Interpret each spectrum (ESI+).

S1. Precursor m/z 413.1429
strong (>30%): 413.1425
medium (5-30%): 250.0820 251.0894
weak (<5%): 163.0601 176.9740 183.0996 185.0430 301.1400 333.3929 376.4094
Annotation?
C17H26NaO10+; most likely C17H26O10 as [M+Na]+. No structure assigned. Retention 0.9 min.
Peak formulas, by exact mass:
413.1425 C17H26NaO10+ precursor
301.1400 C16H22NaO4+
251.0894 C11H16NaO5+
250.0820 C11H15NaO5+•
185.0430 C6H10NaO5+
183.0996 C8H16NaO3+
163.0601 C6H11O5+
Candidates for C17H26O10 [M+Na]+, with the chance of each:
COc1cc(CC(O)CO)cc(OC)c1OC1OC(CO)C(O)C(O)C1O, p=30%
COc1cc(C(O)C(C)O)cc(OC)c1OC1OC(CO)C(O)C(O)C1O (in silico), p=4%
not listed, p=66%

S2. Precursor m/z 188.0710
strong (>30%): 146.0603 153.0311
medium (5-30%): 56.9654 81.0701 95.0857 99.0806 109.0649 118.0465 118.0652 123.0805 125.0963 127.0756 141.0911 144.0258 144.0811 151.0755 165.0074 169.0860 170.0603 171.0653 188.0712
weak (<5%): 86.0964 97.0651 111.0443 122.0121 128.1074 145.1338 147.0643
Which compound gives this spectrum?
Ion formula C11H10NO2+; adduct and structure open. Retention 1.0 min.
Peak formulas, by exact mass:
188.0712 C11H10NO2+ precursor
170.0603 C11H8NO+ (H2O lost)
146.0603 C9H8NO+ (C2H2O lost)
144.0811 C10H10N+ (CO2 lost)
118.0652 C8H8N+ (C3H2O2 lost)

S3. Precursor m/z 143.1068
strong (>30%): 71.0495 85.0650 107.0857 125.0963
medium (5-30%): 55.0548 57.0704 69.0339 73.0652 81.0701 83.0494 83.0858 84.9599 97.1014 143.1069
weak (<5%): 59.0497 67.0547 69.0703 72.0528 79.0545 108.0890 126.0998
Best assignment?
C8H15O2+; most likely C8H14O2 as [M+H]+. No structure assigned. Retention 1.0 min.
Peak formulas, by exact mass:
143.1069 C8H15O2+ precursor
125.0963 C8H13O+ (H2O lost)
107.0857 C8H11+ (2 H2O lost)
97.1014 C7H13+ (CH2O2 lost)
85.0650 C5H9O+ (C3H6O lost)
83.0858 C6H11+ (C2H4O2 lost)
83.0494 C5H7O+ (C3H8O lost)
81.0701 C6H9+ (C2H6O2 lost)
73.0652 C4H9O+ (C4H6O lost)
71.0495 C4H7O+ (C4H8O lost)
69.0339 C4H5O+ (C4H10O lost)
67.0547 C5H7+ (C3H8O2 lost)
57.0704 C4H9+ (C4H6O2 lost)
55.0548 C4H7+ (C4H8O2 lost)

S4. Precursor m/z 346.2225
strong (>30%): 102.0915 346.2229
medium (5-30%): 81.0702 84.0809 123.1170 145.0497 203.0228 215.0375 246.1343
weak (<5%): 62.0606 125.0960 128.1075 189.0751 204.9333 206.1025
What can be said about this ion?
C17H32NO6+; most likely C17H31NO6 as [M+H]+. No structure assigned. Retention 0.9 min.
Peak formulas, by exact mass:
346.2229 C17H32NO6+ precursor
246.1343 C11H20NO5+
145.0497 C6H9O4+
123.1170 C9H15+
102.0915 C5H12NO+
84.0809 C5H10N+
81.0702 C6H9+
Candidates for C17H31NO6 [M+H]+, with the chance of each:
CC1(C)CC(OC(=O)CCC(=O)OCCO)CC(C)(C)N1CCO (in silico), p=16%
CC1(C)CC(OCCOC(=O)CCC(=O)O)CC(C)(C)N1CCO (in silico), p=5%
not listed, p=79%

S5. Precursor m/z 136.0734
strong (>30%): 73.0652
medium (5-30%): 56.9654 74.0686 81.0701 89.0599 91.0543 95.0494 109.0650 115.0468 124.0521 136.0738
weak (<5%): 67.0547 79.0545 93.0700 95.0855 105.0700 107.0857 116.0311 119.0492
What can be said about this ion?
Ion formula C6H11NNaO+; adduct and structure open. This ion alone may not settle the call. Retention 0.9 min.
Peak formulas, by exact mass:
136.0738 C6H11NNaO+ precursor
95.0494 C6H7O+ (H4NNa lost)
81.0701 C6H9+ (H2NNaO lost)
79.0545 C6H7+ (H4NNaO lost)
73.0652 C4H9O+ (C2H2NNa lost)

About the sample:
Species: Homo sapiens
Mass spectrometer: Q Exactive
This injection: clinical group: healthy; method: C18 positive ESI, Q Exactive; material: vagina; extract: ethanol-water (9:1)
Project: Amerindians UrbanizationGradient
Repository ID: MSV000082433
